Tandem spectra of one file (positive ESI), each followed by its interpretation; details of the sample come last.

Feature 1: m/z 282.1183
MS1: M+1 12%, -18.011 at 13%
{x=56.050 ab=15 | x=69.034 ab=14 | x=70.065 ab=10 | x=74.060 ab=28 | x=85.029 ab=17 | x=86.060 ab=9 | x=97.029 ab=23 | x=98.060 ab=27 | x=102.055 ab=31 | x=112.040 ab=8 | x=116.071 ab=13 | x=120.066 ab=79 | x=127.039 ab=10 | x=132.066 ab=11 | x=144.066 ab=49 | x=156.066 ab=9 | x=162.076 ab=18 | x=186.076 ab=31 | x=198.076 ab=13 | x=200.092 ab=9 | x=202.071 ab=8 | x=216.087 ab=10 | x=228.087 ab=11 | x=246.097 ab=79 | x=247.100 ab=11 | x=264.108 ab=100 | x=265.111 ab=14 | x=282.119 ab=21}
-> Likely formula C10H19NO8 ([M+H]+, ion C10H20NO8+). Estimated probability 0.98. Retention time: 13.6 min. CE 53.
Peak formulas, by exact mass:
282.119 C10H20NO8+ precursor
264.108 C10H18NO7+ (loss of H2O)
246.097 C10H16NO6+ (loss of 2 H2O)
228.087 C10H14NO5+ (loss of 3 H2O)
216.087 C9H14NO5+ (loss of CH6O3)
202.071 C8H12NO5+ (loss of C2H8O3)
200.092 C9H14NO4+ (loss of CH6O4)
198.076 C9H12NO4+ (loss of CH8O4)
186.076 C8H12NO4+ (loss of C2H8O4)
162.076 C6H12NO4+
156.066 C7H10NO3+
144.066 C6H10NO3+
132.066 C5H10NO3+
127.039 C6H7O3+
120.066 C4H10NO3+
116.071 C5H10NO2+
112.040 C5H6NO2+
102.055 C4H8NO2+
98.060 C5H8NO+
97.029 C5H5O2+
86.060 C4H8NO+
85.029 C4H5O2+
74.060 C3H8NO+
70.065 C4H8N+
69.034 C4H5O+
56.050 C3H6N+
Ranked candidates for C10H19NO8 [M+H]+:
CC(O)C(NCC1(O)OCC(O)C(O)C1O)C(=O)O: 9%
CC(O)C(NCC(=O)C(O)C(O)C(O)CO)C(=O)O: 6%
CC(O)C(NC(C=O)C(O)C(O)C(O)CO)C(=O)O (in silico): 6%
N-(1-Deoxy-1-fructosyl)threonine, CC(O)C(NCC1(O)OC(CO)C(O)C1O)C(=O)O: 4%
something else: 75%

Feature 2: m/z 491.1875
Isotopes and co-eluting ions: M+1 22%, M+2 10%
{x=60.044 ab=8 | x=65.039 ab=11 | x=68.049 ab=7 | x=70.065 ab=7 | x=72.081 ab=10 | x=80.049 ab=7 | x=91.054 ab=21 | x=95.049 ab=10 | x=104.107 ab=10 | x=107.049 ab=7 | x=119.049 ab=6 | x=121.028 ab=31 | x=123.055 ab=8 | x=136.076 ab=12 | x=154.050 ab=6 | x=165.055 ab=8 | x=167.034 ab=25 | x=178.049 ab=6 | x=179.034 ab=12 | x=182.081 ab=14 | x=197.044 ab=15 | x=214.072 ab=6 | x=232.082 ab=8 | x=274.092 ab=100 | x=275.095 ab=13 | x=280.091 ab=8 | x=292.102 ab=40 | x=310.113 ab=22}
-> Formula only (level 4): ion C20H31N2O12+; adduct uncertain. Retention time: 13.6 min. CE 53.
Peak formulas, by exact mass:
310.113 C11H20NO9+
292.102 C11H18NO8+
274.092 C11H16NO7+
232.082 C9H14NO6+
214.072 C9H12NO5+
197.044 C9H9O5+
182.081 C9H12NO3+
179.034 C9H7O4+
167.034 C8H7O4+
165.055 C9H9O3+
154.050 C7H8NO3+
136.076 C8H10NO+
123.055 C6H7N2O+
121.028 C7H5O2+
119.049 C8H7O+
107.049 C7H7O+
104.107 C5H14NO+
95.049 C6H7O+
91.054 C7H7+
80.049 C5H6N+
72.081 C4H10N+
70.065 C4H8N+
68.049 C4H6N+
65.039 C5H5+
60.044 C2H6NO+

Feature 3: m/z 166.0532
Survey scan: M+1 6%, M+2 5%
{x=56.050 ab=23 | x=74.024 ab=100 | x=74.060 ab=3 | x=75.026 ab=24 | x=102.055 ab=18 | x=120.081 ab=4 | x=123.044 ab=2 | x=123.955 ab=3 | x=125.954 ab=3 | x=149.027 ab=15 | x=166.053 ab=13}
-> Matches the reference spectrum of Methionine sulfoxide. Formula C5H11NO3S, ion [M+H]+, structure CS(=O)CCC(N)C(=O)O. Class: Organic acids and derivatives > Carboxylic acids and derivatives. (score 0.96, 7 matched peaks). Retention time: 13.6 min. CE 53.
Peak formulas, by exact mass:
166.053 C5H12NO3S+ precursor
149.027 C5H9O3S+ (loss of NH3)
102.055 C4H8NO2+ from *CCC(N)C(=O)O
74.060 C3H8NO+ (loss of C2H4O2S)
74.024 C2H4NO2+ (loss of C3H8OS)
56.050 C3H6N+

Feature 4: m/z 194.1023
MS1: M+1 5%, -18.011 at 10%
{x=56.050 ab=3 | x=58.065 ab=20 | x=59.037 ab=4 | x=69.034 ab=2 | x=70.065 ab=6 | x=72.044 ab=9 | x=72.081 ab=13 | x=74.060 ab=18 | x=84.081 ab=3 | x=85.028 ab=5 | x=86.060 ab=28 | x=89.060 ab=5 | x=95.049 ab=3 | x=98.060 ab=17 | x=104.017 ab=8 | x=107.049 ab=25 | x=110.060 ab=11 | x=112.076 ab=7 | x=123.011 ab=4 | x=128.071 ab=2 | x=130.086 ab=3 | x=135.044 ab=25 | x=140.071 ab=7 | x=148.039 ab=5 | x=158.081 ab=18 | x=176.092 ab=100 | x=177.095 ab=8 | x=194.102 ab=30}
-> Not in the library, but it fragments like Kanosamine (NC(C(O)C=O)C(O)C(O)CO) offset by +14.0157 = +CH2. (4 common, 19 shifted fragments) Likely C7H15NO5, observed as [M+H]+. The formula is firmer than the structure. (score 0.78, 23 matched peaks). Retention time: 13.6 min. CE 53.
Peak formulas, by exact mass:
194.102 C7H16NO5+ precursor
176.092 C7H14NO4+ (loss of H2O)
158.081 C7H12NO3+ (loss of 2 H2O)
140.071 C7H10NO2+ (loss of 3 H2O)
130.086 C6H12NO2+ (loss of CH2O2 + H2O)
128.071 C6H10NO2+ (loss of CH6O3)
112.076 C6H10NO+ (loss of CH6O4)
110.060 C6H8NO+ (loss of CH8O4)
98.060 C5H8NO+ (loss of C2H8O4)
95.049 C6H7O+ (loss of CH9NO4)
86.060 C4H8NO+
85.028 C4H5O2+
84.081 C5H10N+
74.060 C3H8NO+
72.081 C4H10N+
72.044 C3H6NO+
70.065 C4H8N+
69.034 C4H5O+
58.065 C3H8N+
56.050 C3H6N+

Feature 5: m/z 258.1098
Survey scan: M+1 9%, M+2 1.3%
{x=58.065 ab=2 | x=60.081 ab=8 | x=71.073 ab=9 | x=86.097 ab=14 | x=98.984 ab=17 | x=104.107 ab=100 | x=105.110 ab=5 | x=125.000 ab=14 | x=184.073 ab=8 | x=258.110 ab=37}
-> Level 2: Glycero-3-phosphocholine | C8H20NO6P | [M+H]+ | C[N+](C)(C)CCOP(=O)([O-])OCC(O)CO Stereochemistry is not determined. (Lipids and lipid-like molecules / Glycerophospholipids). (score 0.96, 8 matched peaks). Retention time: 13.6 min. CE 53.
Peak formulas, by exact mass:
258.110 C8H21NO6P+ precursor
184.073 C5H15NO4P+ (loss of C3H6O2)
125.000 C2H6O4P+
104.107 C5H14NO+
98.984 H4O4P+
86.097 C5H12N+
60.081 C3H10N+
58.065 C3H8N+

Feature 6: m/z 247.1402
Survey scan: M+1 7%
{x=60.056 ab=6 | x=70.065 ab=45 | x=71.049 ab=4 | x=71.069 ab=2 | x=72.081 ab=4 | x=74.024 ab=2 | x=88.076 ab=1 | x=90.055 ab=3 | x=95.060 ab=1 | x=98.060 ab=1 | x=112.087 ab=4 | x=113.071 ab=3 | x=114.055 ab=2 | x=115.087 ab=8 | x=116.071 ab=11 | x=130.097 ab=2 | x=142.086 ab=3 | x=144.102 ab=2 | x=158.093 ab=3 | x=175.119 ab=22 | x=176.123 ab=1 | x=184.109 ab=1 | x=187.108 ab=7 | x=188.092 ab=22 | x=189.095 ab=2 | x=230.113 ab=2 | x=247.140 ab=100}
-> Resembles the [M+H]+ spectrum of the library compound (CCC(=O)NC(CCCN=C(N)N)C(=O)O, m/z 231.1452); the precursor differs by +O. 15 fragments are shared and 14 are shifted. Ion C9H19N4O4+, neutral C9H18N4O4. Likely change: an extra oxygen (hydroxylated or oxidized form). The scaffold is a hypothesis. Retention time: 13.6 min. CE 53.
Peak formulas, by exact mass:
247.140 C9H19N4O4+ precursor
230.113 C9H16N3O4+ (loss of NH3)
188.092 C8H14NO4+ (loss of CH5N3)
187.108 C8H15N2O3+ (loss of CH4N2O)
184.109 C8H14N3O2+ (loss of CH5NO2)
175.119 C6H15N4O2+ (loss of C3H4O2)
158.093 C6H12N3O2+ (loss of C3H7NO2)
144.102 C7H14NO2+
142.086 C7H12NO2+
130.097 C5H12N3O+
116.071 C5H10NO2+
115.087 C5H11N2O+
113.071 C5H9N2O+
112.087 C5H10N3+
95.060 C5H7N2+
90.055 C3H8NO2+
88.076 C4H10NO+
74.024 C2H4NO2+
72.081 C4H10N+
71.049 C4H7O+
70.065 C4H8N+

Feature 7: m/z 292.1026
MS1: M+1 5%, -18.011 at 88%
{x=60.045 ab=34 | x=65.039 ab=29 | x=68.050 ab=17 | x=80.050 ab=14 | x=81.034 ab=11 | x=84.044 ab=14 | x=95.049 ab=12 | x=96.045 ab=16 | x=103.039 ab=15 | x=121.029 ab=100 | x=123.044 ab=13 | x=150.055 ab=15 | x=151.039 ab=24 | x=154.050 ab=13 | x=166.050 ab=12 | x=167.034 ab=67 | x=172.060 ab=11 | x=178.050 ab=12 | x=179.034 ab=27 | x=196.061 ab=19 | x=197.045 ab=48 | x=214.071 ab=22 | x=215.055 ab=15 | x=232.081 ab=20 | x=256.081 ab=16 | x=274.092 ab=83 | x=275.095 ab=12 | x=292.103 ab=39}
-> Composition C11H18NO8+; not identified further. Class: Organooxygen compounds. Estimated probability 1.00. Possibly an in-source product of scan 2. Retention time: 13.6 min. CE 53.
Peak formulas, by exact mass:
292.103 C11H18NO8+ precursor
274.092 C11H16NO7+ (loss of H2O)
256.081 C11H14NO6+ (loss of 2 H2O)
232.081 C9H14NO6+ (loss of C2H4O2)
215.055 C9H11O6+ (loss of C2H7NO2)
214.071 C9H12NO5+ (loss of C2H6O3)
197.045 C9H9O5+ (loss of C2H9NO3)
196.061 C9H10NO4+ (loss of C2H8O4)
179.034 C9H7O4+
178.050 C9H8NO3+
172.060 C7H10NO4+
167.034 C8H7O4+
166.050 C8H8NO3+
154.050 C7H8NO3+
151.039 C8H7O3+
150.055 C8H8NO2+
123.044 C7H7O2+
121.029 C7H5O2+
103.039 C4H7O3+
96.045 C5H6NO+
95.049 C6H7O+
84.044 C4H6NO+
81.034 C5H5O+
80.050 C5H6N+
68.050 C4H6N+
65.039 C5H5+
60.045 C2H6NO+

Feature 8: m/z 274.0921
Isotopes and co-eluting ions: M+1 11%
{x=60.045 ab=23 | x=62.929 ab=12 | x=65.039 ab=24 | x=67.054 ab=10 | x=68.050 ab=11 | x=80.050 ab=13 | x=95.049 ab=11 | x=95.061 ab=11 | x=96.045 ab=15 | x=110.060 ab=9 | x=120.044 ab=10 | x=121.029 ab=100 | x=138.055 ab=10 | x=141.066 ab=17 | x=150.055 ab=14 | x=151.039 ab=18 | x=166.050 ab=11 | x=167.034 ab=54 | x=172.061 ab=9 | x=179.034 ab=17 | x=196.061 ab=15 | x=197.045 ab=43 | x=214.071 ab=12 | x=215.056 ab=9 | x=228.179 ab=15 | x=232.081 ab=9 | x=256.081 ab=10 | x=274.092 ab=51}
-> Composition C11H16NO7+; not identified further. Class: Organooxygen compounds. Estimated probability 1.00. Co-elutes with scan 2, which gives this ion as a fragment: possibly formed in the source. Retention time: 13.6 min. CE 53.
Peak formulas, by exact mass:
274.092 C11H16NO7+ precursor
256.081 C11H14NO6+ (loss of H2O)
232.081 C9H14NO6+ (loss of C2H2O)
215.056 C9H11O6+ (loss of C2H5NO)
214.071 C9H12NO5+ (loss of C2H4O2)
197.045 C9H9O5+ (loss of C2H7NO2)
196.061 C9H10NO4+ (loss of C2H6O3)
179.034 C9H7O4+ (loss of C2H9NO3)
172.061 C7H10NO4+
167.034 C8H7O4+
166.050 C8H8NO3+
151.039 C8H7O3+
150.055 C8H8NO2+
138.055 C7H8NO2+
121.029 C7H5O2+
120.044 C7H6NO+
110.060 C6H8NO+
96.045 C5H6NO+
95.049 C6H7O+
80.050 C5H6N+
68.050 C4H6N+
67.054 C5H7+
65.039 C5H5+
60.045 C2H6NO+

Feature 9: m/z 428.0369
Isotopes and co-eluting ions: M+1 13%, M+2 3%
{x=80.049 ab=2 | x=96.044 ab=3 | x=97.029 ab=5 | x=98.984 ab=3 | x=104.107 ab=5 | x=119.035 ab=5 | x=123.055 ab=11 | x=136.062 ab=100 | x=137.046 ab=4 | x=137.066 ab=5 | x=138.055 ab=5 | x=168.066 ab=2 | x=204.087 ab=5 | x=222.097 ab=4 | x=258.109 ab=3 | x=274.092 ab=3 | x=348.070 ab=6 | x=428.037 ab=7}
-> Composition C10H16N5O10P2+; not identified further. Class: Purine nucleotides. Estimated probability 1.00. Retention time: 13.7 min. CE 53.
Peak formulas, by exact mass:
428.037 C10H16N5O10P2+ precursor
348.070 C10H15N5O7P+ (loss of HPO3)
136.062 C5H6N5+
123.055 C6H7N2O+
119.035 C5H3N4+
97.029 C5H5O2+

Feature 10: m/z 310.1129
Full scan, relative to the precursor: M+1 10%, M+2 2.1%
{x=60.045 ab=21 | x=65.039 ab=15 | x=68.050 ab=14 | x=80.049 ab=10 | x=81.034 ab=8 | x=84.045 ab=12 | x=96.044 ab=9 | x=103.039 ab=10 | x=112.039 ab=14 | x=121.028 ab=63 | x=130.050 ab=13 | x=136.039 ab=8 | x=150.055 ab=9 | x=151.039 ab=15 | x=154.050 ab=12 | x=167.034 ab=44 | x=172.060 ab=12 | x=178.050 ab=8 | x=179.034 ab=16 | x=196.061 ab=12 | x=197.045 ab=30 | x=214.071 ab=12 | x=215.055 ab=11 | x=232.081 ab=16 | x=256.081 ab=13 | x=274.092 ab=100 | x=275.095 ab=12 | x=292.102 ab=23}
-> Composition C11H20NO9+; not identified further. Class: Organooxygen compounds. Estimated probability 1.00. Retention time: 13.7 min. CE 53.
Peak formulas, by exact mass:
292.102 C11H18NO8+ (loss of H2O)
274.092 C11H16NO7+ (loss of 2 H2O)
256.081 C11H14NO6+ (loss of 3 H2O)
232.081 C9H14NO6+ (loss of C2H6O3)
215.055 C9H11O6+ (loss of C2H9NO3)
214.071 C9H12NO5+ (loss of C2H8O4)
197.045 C9H9O5+
196.061 C9H10NO4+
179.034 C9H7O4+
178.050 C9H8NO3+
172.060 C7H10NO4+
167.034 C8H7O4+
154.050 C7H8NO3+
151.039 C8H7O3+
150.055 C8H8NO2+
136.039 C7H6NO2+
130.050 C5H8NO3+
121.028 C7H5O2+
112.039 C5H6NO2+
103.039 C4H7O3+
96.044 C5H6NO+
84.045 C4H6NO+
81.034 C5H5O+
80.049 C5H6N+
68.050 C4H6N+
65.039 C5H5+
60.045 C2H6NO+

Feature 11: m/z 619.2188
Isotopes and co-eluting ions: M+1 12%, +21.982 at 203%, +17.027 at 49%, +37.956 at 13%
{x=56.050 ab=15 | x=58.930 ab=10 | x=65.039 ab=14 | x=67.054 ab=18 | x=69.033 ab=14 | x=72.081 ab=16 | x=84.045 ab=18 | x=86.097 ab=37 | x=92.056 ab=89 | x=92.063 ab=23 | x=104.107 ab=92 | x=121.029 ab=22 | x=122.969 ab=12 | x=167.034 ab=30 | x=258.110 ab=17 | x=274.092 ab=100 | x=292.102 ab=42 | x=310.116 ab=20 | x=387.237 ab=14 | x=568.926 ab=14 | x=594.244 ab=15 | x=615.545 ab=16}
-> Composition C22H39N2O18+; not identified further. Class: Organooxygen compounds. Another ion of the same compound would help confirm this. Estimated probability 0.96. Retention time: 13.7 min. CE 53.
Peak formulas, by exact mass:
387.237 C20H35O7+
310.116 C14H18N2O6+•
292.102 C11H18NO8+
274.092 C11H16NO7+
258.110 C12H18O6+•
167.034 C8H7O4+
121.029 C7H5O2+
104.107 C5H14NO+
92.063 C7H8+•
86.097 C5H12N+
84.045 C4H6NO+
72.081 C4H10N+
69.033 C4H5O+
67.054 C5H7+
65.039 C5H5+
56.050 C3H6N+

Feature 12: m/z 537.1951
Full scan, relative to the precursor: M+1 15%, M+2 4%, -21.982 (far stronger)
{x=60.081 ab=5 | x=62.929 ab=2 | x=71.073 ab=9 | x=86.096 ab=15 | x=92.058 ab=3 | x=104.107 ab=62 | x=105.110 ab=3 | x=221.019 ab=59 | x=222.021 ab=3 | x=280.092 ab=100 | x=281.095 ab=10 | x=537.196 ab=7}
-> Composition C16H40N2NaO12P2+; not identified further. Class: Glycerophospholipids. Estimated probability 0.97. Retention time: 13.8 min. CE 53.
Peak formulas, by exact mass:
537.196 C16H40N2NaO12P2+ precursor
280.092 C8H20NNaO6P+
104.107 C5H14NO+
86.096 C5H12N+
60.081 C3H10N+

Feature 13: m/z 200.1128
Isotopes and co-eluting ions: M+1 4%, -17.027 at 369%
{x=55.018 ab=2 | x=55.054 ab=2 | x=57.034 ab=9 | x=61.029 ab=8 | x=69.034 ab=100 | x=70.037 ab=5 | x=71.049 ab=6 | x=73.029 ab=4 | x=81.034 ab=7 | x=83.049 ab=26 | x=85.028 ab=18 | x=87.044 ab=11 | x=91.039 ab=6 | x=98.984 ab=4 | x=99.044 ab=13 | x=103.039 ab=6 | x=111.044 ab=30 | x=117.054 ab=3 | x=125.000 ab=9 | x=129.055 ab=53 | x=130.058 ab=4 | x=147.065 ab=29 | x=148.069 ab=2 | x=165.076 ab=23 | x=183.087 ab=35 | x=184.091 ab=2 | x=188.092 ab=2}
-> [M+NH4]+ of C6H14O6. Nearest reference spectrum Mannitol, OCC(O)C(O)C(O)C(O)CO; the fit is partial, so an isomer is as likely. Belongs to Organic oxygen compounds / Organooxygen compounds. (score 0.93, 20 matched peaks). Retention time: 13.9 min. CE 53.
Peak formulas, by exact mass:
183.087 C6H15O6+ (loss of NH3)
165.076 C6H13O5+ (loss of H2O + NH3)
147.065 C6H11O4+ (loss of 2 H2O + NH3)
129.055 C6H9O3+ (loss of H9NO3)
117.054 C5H9O3+ (loss of CH9NO3)
111.044 C6H7O2+ (loss of H11NO4)
103.039 C4H7O3+ (loss of C2H11NO3)
99.044 C5H7O2+
91.039 C3H7O3+
87.044 C4H7O2+
85.028 C4H5O2+
83.049 C5H7O+
81.034 C5H5O+
73.029 C3H5O2+
71.049 C4H7O+
69.034 C4H5O+
61.029 C2H5O2+
57.034 C3H5O+
55.054 C4H7+
55.018 C3H3O+

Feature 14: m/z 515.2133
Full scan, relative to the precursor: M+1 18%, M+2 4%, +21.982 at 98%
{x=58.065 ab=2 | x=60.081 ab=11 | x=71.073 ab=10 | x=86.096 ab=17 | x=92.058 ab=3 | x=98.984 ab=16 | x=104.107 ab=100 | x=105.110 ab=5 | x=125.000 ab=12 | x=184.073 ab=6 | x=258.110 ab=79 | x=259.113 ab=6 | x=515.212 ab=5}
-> Composition C16H41N2O12P2+; not identified further. Class: Glycerophospholipids. Estimated probability 0.96. Retention time: 14.0 min. CE 53.
Peak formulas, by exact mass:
515.212 C16H41N2O12P2+ precursor
258.110 C8H21NO6P+
184.073 C5H15NO4P+
125.000 C2H6O4P+
104.107 C5H14NO+
98.984 H4O4P+
86.096 C5H12N+
60.081 C3H10N+

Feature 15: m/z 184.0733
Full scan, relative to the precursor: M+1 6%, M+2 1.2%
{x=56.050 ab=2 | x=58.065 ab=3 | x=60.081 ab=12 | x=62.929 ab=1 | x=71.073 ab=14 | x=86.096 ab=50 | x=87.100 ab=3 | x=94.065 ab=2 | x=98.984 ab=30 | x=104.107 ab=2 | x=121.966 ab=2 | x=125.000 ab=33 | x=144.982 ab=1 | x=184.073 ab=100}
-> Composition C5H15NO4P+; not identified further. Estimated probability 1.00. Retention time: 14.0 min. CE 53.
Peak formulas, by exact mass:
184.073 C5H15NO4P+ precursor
125.000 C2H6O4P+ (loss of C3H9N)
98.984 H4O4P+ (loss of C5H11N)
86.096 C5H12N+ (loss of H3PO4)
60.081 C3H10N+
58.065 C3H8N+

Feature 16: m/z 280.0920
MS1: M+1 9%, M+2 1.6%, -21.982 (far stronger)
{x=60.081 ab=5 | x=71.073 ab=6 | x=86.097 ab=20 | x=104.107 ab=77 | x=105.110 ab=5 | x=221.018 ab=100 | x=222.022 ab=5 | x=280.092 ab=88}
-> [M+Na]+, C8H20NO6P, C[N+](C)(C)CCOP(=O)([O-])OCC(O)CO, Glycero-3-phosphocholine [level 2]. Compound class: Glycerophospholipids. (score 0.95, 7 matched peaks). Retention time: 14.0 min. CE 53.
Peak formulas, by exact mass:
280.092 C8H20NNaO6P+ precursor
221.018 C5H11NaO6P+ from *CCOP(=O)([O-])OCC(O)CO
104.107 C5H14NO+ choline
86.097 C5H12N+
60.081 C3H10N+ protonated trimethylamine

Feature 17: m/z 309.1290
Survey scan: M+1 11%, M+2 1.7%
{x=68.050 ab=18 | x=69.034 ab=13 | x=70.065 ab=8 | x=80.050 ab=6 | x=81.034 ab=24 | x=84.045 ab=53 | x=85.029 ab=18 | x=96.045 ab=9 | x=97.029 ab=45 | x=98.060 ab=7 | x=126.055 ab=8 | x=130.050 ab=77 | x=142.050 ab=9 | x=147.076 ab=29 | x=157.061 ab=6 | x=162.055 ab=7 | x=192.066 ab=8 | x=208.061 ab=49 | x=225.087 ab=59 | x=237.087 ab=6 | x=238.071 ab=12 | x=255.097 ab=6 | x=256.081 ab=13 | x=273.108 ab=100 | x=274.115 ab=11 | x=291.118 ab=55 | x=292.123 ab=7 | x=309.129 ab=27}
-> Likely formula C11H20N2O8 ([M+H]+, ion C11H21N2O8+). Class: Carboxylic acids and derivatives. Estimated probability 0.97. Retention time: 14.0 min. CE 53.
Peak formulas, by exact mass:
309.129 C11H21N2O8+ precursor
291.118 C11H19N2O7+ (loss of H2O)
273.108 C11H17N2O6+ (loss of 2 H2O)
256.081 C11H14NO6+ (loss of 2 H2O + NH3)
255.097 C11H15N2O5+ (loss of 3 H2O)
238.071 C11H12NO5+ (loss of H9NO3)
237.087 C11H13N2O4+ (loss of H8O4)
225.087 C10H13N2O4+ (loss of CH8O4)
208.061 C10H10NO4+
192.066 C10H10NO3+
162.055 C9H8NO2+
157.061 C6H9N2O3+
147.076 C5H11N2O3+
142.050 C6H8NO3+
130.050 C5H8NO3+
126.055 C6H8NO2+
98.060 C5H8NO+
97.029 C5H5O2+
96.045 C5H6NO+
85.029 C4H5O2+
84.045 C4H6NO+
81.034 C5H5O+
80.050 C5H6N+
70.065 C4H8N+
69.034 C4H5O+
68.050 C4H6N+
Ranked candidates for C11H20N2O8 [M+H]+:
NC(=O)CCC(NCC(=O)C(O)C(O)C(O)CO)C(=O)O: 45%
NC(=O)CCC(NC(C=O)C(O)C(O)C(O)CO)C(=O)O (in silico): 3%
something else: 52%

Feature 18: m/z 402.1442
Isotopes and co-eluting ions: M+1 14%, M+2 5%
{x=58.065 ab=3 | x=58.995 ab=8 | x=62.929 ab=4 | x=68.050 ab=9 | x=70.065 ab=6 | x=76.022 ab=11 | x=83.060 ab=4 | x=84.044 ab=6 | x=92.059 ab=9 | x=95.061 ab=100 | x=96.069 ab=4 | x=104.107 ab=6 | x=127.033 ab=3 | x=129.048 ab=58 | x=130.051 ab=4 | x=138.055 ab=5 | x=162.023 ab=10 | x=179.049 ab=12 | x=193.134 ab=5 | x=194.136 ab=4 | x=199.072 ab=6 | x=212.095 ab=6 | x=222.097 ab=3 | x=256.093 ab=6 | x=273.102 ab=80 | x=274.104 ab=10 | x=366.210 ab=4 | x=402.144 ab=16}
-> Likely formula C15H23N5O6S ([M+H]+, ion C15H24N5O6S+). Class: Carboxylic acids and derivatives. Estimated probability 0.94. Retention time: 14.0 min. CE 53.
Peak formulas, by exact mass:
402.144 C15H24N5O6S+ precursor
273.102 C10H17N4O3S+
256.093 C10H14N3O5+
212.095 C7H18NO4S+
199.072 C8H11N2O4+
193.134 C11H17N2O+
162.023 C5H8NO3S+
138.055 C7H8NO2+
129.048 C5H9N2S+
104.107 C5H14NO+
95.061 C5H7N2+
84.044 C4H6NO+
83.060 C4H7N2+
76.022 C2H6NS+
70.065 C4H8N+
68.050 C4H6N+
58.995 C2H3S+
Ranked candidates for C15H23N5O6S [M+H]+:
Cc1[nH]cnc1CSCC(NC(=O)CCC(N)C(=O)O)C(=O)NCC(=O)O (in silico): 11%
something else: 89%

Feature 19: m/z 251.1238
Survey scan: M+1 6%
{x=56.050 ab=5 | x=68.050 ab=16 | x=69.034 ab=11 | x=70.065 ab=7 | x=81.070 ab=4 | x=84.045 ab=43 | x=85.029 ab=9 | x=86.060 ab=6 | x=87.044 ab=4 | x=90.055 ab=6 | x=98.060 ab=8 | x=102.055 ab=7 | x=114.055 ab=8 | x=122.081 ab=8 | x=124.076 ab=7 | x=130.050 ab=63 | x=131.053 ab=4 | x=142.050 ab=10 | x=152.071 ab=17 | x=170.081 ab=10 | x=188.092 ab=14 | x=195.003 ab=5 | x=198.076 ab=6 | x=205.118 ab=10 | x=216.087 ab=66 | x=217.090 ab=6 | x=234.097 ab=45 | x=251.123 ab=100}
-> Likely formula C9H18N2O6 ([M+H]+, ion C9H19N2O6+). Class: Carboxylic acids and derivatives. Estimated probability 0.99. Retention time: 14.1 min. CE 53.
Peak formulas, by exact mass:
251.123 C9H19N2O6+ precursor
234.097 C9H16NO6+ (loss of NH3)
216.087 C9H14NO5+ (loss of H2O + NH3)
205.118 C8H17N2O4+ (loss of CH2O2)
198.076 C9H12NO4+ (loss of 2 H2O + NH3)
188.092 C8H14NO4+ (loss of CH5NO2)
170.081 C8H12NO3+ (loss of CH7NO3)
152.071 C8H10NO2+ (loss of CH9NO4)
142.050 C6H8NO3+
130.050 C5H8NO3+
124.076 C7H10NO+
122.081 C4H12NO3+
114.055 C5H8NO2+
102.055 C4H8NO2+
98.060 C5H8NO+
90.055 C3H8NO2+
87.044 C4H7O2+
86.060 C4H8NO+
85.029 C4H5O2+
84.045 C4H6NO+
81.070 C6H9+
70.065 C4H8N+
69.034 C4H5O+
68.050 C4H6N+
56.050 C3H6N+
Ranked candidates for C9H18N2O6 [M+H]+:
NC(=O)CCC(NCC(O)C(O)CO)C(=O)O: 30%
something else: 70%

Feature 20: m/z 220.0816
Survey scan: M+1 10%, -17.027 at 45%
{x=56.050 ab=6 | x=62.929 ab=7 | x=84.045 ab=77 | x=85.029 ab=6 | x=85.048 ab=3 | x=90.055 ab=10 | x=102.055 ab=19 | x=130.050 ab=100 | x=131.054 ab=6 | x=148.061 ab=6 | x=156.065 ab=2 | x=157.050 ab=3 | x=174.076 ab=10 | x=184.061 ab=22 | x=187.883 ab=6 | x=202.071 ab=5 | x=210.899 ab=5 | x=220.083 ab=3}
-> Likely formula C8H13NO6 ([M+H]+, ion C8H14NO6+). Class: Carboxylic acids and derivatives. Estimated probability 0.98. Retention time: 14.1 min. CE 53.
Peak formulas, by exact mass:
220.083 C8H14NO6+ precursor
202.071 C8H12NO5+ (loss of H2O)
184.061 C8H10NO4+ (loss of 2 H2O)
174.076 C7H12NO4+ (loss of CH2O2)
148.061 C5H10NO4+ (loss of C3H4O2)
130.050 C5H8NO3+ (loss of C3H6O3)
102.055 C4H8NO2+
90.055 C3H8NO2+
85.029 C4H5O2+
84.045 C4H6NO+
56.050 C3H6N+
Ranked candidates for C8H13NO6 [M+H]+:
N-lactoylglutamic acid, CC(O)C(=O)NC(CCC(=O)O)C(=O)O: 49%
something else: 51%

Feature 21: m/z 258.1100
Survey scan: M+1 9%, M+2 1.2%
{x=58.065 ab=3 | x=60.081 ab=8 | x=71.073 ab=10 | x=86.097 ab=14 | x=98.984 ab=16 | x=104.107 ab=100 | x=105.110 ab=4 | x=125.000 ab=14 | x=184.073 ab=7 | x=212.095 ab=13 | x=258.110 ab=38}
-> [M+H]+, C8H20NO6P, C[N+](C)(C)CCOP(=O)([O-])OCC(O)CO, Glycero-3-phosphocholine [level 2]. Compound class: Glycerophospholipids. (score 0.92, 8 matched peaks). Retention time: 14.2 min. CE 53.
Peak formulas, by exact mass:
258.110 C8H21NO6P+ precursor
184.073 C5H15NO4P+ (loss of C3H6O2)
125.000 C2H6O4P+
104.107 C5H14NO+
98.984 H4O4P+
86.097 C5H12N+
60.081 C3H10N+
58.065 C3H8N+

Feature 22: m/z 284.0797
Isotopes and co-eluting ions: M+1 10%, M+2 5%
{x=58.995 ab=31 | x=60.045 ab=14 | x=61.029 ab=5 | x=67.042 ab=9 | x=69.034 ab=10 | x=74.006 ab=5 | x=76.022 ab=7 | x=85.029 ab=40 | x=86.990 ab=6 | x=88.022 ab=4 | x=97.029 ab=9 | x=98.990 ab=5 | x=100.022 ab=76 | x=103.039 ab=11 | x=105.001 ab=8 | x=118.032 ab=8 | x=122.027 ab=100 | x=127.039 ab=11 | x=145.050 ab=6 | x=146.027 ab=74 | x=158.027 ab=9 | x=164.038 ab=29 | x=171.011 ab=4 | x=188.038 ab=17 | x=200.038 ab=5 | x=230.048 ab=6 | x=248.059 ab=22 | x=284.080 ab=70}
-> Likely formula C9H17NO7S ([M+H]+, ion C9H18NO7S+). Estimated probability 0.95. Retention time: 14.2 min. CE 53.
Peak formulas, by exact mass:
284.080 C9H18NO7S+ precursor
248.059 C9H14NO5S+ (loss of 2 H2O)
230.048 C9H12NO4S+ (loss of 3 H2O)
200.038 C8H10NO3S+ (loss of CH8O4)
188.038 C7H10NO3S+ (loss of C2H8O4)
171.011 C7H7O3S+
164.038 C5H10NO3S+
158.027 C6H8NO2S+
146.027 C5H8NO2S+
145.050 C6H9O4+
127.039 C6H7O3+
122.027 C3H8NO2S+
118.032 C4H8NOS+
105.001 C3H5O2S+
103.039 C4H7O3+
100.022 C4H6NS+
98.990 C4H3OS+
97.029 C5H5O2+
88.022 C3H6NS+
86.990 C3H3OS+
85.029 C4H5O2+
76.022 C2H6NS+
74.006 C2H4NS+
69.034 C4H5O+
61.029 C2H5O2+
60.045 C2H6NO+
58.995 C2H3S+
Ranked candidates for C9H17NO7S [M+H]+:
O=C(O)C1CSC(C(O)C(O)C(O)C(O)CO)N1: 16%
O=C(O)C(CS)NC1OC(CO)C(O)C(O)C1O: 4%
O=CC(NC(CS)C(=O)O)C(O)C(O)C(O)CO: 4%
something else: 76%

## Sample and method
MS platform: Thermo Q Exactive Orbitrap
Study design: Ovarian cancer cell lines OVCAR-5 and CaOV3 and their carboplatin-resistant derivatives were compared by untargeted metabolomics to find features of chemoresistance. Media-only controls, extraction blanks and pooled QCs were also run.
Method: MS/MS positive mode
Run type: pooled QC
Run details: chromatography: HILIC; SeQuant ZIC-pHILIC (150 x 4.2 mm, 5 um); material: Cultured cells
Study: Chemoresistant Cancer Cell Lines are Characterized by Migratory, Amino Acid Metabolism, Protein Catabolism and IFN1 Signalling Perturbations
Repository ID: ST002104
